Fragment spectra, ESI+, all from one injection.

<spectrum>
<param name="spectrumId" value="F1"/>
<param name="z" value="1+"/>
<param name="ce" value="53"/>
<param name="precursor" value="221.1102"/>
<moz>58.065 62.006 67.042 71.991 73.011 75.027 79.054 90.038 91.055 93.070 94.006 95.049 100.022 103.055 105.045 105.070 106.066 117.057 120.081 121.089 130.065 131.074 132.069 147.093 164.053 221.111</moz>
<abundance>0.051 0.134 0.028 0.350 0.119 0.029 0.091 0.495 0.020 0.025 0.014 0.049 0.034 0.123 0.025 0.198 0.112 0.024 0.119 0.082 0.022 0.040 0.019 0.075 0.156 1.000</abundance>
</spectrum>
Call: Level 2: Xylazine | C12H16N2S | [M+H]+ | Cc1cccc(C)c1NC1=NCCCS1. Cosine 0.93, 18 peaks. Observed at 4.8 min.
Peak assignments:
- 221.111 C12H17N2S+ (precursor)
- 164.053 C9H10NS+ loss of C3H7N
- 147.093 C9H11N2+ loss of C3H6S
- 130.065 C9H8N+ loss of C3H9NS
- 121.089 C8H11N+•
- 120.081 C8H10N+ from *Nc1c(C)cccc1C
- 106.066 C7H8N+
- 105.070 C8H9+ from *c1c(C)cccc1C
- 103.055 C8H7+
- 100.022 C4H6NS+ from *C1=NCCCS1
- 90.038 C3H8NS+
- 75.027 C3H7S+
- 73.011 C3H5S+
- 71.991 C2H2NS+
- 62.006 CH4NS+
- 58.065 C3H8N+

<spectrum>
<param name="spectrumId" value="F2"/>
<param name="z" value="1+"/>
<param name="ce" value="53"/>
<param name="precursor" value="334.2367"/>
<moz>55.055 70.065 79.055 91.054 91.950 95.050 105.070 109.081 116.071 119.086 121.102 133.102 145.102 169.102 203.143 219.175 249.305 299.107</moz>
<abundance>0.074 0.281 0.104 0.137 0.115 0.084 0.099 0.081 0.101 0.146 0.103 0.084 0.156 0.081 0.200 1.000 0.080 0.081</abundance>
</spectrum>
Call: Likely formula C20H31NO3 ([M+H]+, ion C20H32NO3+). (p = 0.85). Observed at 4.9 min.
Peak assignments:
- 219.175 C15H23O+
- 203.143 C14H19O+
- 169.102 C13H13+
- 145.102 C11H13+
- 133.102 C10H13+
- 121.102 C9H13+
- 119.086 C9H11+
- 116.071 C5H10NO2+
- 105.070 C8H9+
- 95.050 C6H7O+
- 91.054 C7H7+
- 79.055 C6H7+
- 70.065 C4H8N+
- 55.055 C4H7+
Chance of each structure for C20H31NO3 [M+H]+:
- CC(C)(C)c1cc(CN2CCCC2C(=O)O)cc(C(C)(C)C)c1O (in silico) (0.19)
- none of these (0.81)

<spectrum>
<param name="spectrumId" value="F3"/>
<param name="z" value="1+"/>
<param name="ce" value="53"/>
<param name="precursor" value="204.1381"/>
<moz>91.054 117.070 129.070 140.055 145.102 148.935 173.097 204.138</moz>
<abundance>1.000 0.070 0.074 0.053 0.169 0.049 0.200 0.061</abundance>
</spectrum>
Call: Ion formula C13H18NO+; adduct and structure open. (p = 1.00). Observed at 5.0 min.
Peak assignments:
- 204.138 C13H18NO+ (precursor)
- 173.097 C12H13O+ loss of CH5N
- 145.102 C11H13+ loss of C2H5NO
- 129.070 C10H9+ loss of C3H9NO
- 117.070 C9H9+ loss of C4H9NO
- 91.054 C7H7+

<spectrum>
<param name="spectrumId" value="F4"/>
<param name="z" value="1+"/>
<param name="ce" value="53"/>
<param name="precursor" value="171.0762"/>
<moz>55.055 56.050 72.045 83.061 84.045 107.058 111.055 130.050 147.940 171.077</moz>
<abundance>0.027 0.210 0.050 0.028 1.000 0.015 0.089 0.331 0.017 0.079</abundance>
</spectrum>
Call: Ion formula C7H11N2O3+; adduct and structure open. (p = 1.00). Observed at 5.2 min.
Peak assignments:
- 171.077 C7H11N2O3+ (precursor)
- 130.050 C5H8NO3+ loss of C2H3N
- 111.055 C5H7N2O+ loss of C2H4O2
- 84.045 C4H6NO+ loss of C3H5NO2
- 72.045 C3H6NO+ loss of C4H5NO2
- 56.050 C3H6N+

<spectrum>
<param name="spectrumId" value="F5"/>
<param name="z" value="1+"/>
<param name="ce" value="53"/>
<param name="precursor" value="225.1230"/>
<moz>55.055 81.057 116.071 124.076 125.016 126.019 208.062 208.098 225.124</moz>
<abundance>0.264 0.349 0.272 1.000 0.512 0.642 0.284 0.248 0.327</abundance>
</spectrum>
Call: Ion formula C11H17N2O3+; adduct and structure open. (p = 0.99). Observed at 5.0 min.
Peak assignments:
- 225.124 C11H17N2O3+ (precursor)
- 208.098 C11H14NO3+ loss of NH3
- 126.019 C5H4NO3+ loss of C6H13N
- 124.076 C7H10NO+
- 116.071 C5H10NO2+
- 55.055 C4H7+

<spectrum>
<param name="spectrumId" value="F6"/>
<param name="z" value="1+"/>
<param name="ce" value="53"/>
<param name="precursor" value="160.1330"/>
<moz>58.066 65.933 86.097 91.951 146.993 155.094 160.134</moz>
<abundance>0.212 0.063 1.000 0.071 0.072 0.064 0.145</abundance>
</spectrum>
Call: Ion formula C8H18NO2+; adduct and structure open. (p = 0.98). Observed at 4.8 min.
Peak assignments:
- 160.134 C8H18NO2+ (precursor)
- 86.097 C5H12N+ loss of C3H6O2
- 58.066 C3H8N+

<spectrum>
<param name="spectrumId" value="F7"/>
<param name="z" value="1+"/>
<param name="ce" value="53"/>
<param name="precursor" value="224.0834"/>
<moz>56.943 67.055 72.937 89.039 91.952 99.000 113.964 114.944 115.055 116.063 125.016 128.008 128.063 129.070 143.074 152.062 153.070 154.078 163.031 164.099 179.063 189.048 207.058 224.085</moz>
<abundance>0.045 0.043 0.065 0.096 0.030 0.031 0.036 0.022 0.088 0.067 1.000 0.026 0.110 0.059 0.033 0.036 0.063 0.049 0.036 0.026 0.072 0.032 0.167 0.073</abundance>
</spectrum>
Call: Ion formula C12H15ClNO+; adduct and structure open. (p = 1.00). Observed at 5.0 min.
Peak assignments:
- 224.085 C12H15ClNO+ (precursor)
- 207.058 C12H12ClO+ loss of NH3
- 179.063 C11H12Cl+ loss of CH3NO
- 129.070 C10H9+ loss of C2H6ClNO
- 128.063 C10H8+•
- 125.016 C7H6Cl+ loss of C5H9NO
- 115.055 C9H7+
- 89.039 C7H5+
- 67.055 C5H7+

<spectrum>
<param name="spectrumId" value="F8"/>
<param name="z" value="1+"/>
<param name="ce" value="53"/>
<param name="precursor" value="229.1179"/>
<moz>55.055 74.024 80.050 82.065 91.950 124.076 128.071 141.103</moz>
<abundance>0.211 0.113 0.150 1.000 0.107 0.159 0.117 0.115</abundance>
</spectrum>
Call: Ion formula C10H17N2O4+; adduct and structure open. Likely class: Carboxylic acids and derivatives. (p = 1.00). Observed at 5.1 min.
Peak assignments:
- 141.103 C7H13N2O+ loss of C3H4O3
- 128.071 C6H10NO2+
- 124.076 C7H10NO+
- 82.065 C5H8N+
- 80.050 C5H6N+
- 74.024 C2H4NO2+
- 55.055 C4H7+

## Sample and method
Organism: Rattus norvegicus
MS platform: Thermo Q Exactive Orbitrap
Material: serum
Treatment: vehicle (saline)
Time: 3 weeks treatment
Health: control (group housed)
This injection: group: Control
Study: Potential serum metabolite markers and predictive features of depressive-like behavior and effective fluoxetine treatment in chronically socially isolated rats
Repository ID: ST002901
